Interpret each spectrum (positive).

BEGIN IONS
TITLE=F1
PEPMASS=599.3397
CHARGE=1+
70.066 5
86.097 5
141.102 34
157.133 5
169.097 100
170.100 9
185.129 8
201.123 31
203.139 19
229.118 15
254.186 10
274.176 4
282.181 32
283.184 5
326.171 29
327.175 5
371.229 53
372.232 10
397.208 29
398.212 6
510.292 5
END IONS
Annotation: C27H47N6O9+; most likely C27H46N6O9 as [M+H]+. No structure assigned. (p = 0.99). RT = 198 s

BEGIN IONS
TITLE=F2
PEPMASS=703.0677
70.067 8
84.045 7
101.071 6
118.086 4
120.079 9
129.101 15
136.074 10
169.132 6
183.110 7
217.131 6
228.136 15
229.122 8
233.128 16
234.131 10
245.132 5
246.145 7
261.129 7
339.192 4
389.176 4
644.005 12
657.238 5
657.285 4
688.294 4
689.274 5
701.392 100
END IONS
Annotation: Unassigned. RT = 212 s

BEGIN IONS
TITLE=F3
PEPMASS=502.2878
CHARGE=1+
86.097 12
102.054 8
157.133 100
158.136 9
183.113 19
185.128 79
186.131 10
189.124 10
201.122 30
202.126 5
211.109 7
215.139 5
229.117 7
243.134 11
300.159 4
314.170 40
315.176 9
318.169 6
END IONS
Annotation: Fragment formulas: 314.170 C14H24N3O5+, 185.128 C9H17N2O2+, 157.133 C8H17N2O+. C22H40N5O8+; most likely C22H39N5O8 as [M+H]+. No structure assigned. (p = 0.98). RT = 164 s

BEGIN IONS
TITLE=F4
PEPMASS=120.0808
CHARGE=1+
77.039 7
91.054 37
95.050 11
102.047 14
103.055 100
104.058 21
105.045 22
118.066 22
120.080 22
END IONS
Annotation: Assigned ions: 103.055 C8H7+, 91.054 C7H7+, 77.039 C6H5+. Composition C8H10N+; not identified further. (p = 1.00). RT = 31 s

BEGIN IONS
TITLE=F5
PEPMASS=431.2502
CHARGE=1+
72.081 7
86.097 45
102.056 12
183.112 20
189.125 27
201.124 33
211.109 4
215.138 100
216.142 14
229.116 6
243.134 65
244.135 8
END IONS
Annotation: C19H35N4O7+; most likely C19H34N4O7 as [M+H]+. No structure assigned. (p = 0.96). RT = 151 s

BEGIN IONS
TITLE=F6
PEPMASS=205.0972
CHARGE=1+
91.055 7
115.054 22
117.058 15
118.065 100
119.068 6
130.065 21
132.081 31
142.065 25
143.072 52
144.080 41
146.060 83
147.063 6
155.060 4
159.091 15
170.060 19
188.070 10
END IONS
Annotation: Assigned ions: 146.060 C9H8NO+, 118.065 C8H8N+. Level 2: Tryptophan | C11H12N2O2 | [M+H]+ | NC(Cc1c[nH]c2ccccc12)C(=O)O. (Organoheterocyclic compounds / Indoles and derivatives). RT = 58 s

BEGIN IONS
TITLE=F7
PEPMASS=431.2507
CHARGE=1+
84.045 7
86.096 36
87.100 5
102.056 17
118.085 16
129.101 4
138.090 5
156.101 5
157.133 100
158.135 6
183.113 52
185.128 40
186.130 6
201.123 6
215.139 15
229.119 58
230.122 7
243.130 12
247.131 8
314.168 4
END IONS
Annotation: C19H35N4O7+; most likely C19H34N4O7 as [M+H]+. No structure assigned. (p = 0.98). RT = 174 s

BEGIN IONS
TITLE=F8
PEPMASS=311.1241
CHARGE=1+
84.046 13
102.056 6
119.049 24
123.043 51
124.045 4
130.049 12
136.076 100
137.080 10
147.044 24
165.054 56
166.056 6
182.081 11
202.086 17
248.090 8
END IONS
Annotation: Diagnostic: 136.076 tyrosine immonium. [M+H]+, C14H18N2O6, NC(CCC(=O)NC(Cc1ccc(O)cc1)C(=O)O)C(=O)O, Glutamyltyrosine [level 2]. RT = 33 s

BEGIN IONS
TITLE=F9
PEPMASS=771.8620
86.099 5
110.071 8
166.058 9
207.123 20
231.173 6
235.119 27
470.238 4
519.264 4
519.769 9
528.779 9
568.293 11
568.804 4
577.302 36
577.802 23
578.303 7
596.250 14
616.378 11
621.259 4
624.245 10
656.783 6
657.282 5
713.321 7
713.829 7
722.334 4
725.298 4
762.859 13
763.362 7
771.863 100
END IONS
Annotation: No annotation. RT = 187 s

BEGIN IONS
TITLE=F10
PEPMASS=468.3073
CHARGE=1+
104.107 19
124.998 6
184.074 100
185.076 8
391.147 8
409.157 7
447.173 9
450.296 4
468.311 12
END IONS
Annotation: lysophosphatidylcholine; LPC 14:0; C22H46NO7P; [M+H]+. RT = 352 s

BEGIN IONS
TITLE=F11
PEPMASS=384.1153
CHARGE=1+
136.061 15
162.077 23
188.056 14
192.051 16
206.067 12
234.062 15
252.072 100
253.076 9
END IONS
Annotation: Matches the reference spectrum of S-N6-succinyladenosine. Formula C14H17N5O8, ion [M+H]+, structure O=C(O)CC(Nc1ncnc2c1ncn2C1OC(CO)C(O)C1O)C(=O)O. Compound class: Nucleosides, nucleotides, and analogues / Purine nucleosides. RT = 40 s

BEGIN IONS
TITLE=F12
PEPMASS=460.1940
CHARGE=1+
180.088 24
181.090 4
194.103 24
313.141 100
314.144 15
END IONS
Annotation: Peaks explained: 313.141 C15H17N6O2+, 194.103 C8H12N5O+. C20H25N7O6, seen as [M+H]+; assigned to 5-methyltetrahydrofolic acid, CN1c2c(nc(N)[nH]c2=O)NCC1CNc1ccc(C(=O)NC(CCC(=O)O)C(=O)O)cc1. Class: Pteridines and derivatives. (p = 0.94). RT = 47 s.
Chance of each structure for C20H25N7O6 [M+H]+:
0.94 5-methyltetrahydrofolic acid, CN1c2c(nc(N)[nH]c2=O)NCC1CNc1ccc(C(=O)NC(CCC(=O)O)C(=O)O)cc1
0.06 something else

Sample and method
Source: Mus musculus
Mass spectrometer: impact
Run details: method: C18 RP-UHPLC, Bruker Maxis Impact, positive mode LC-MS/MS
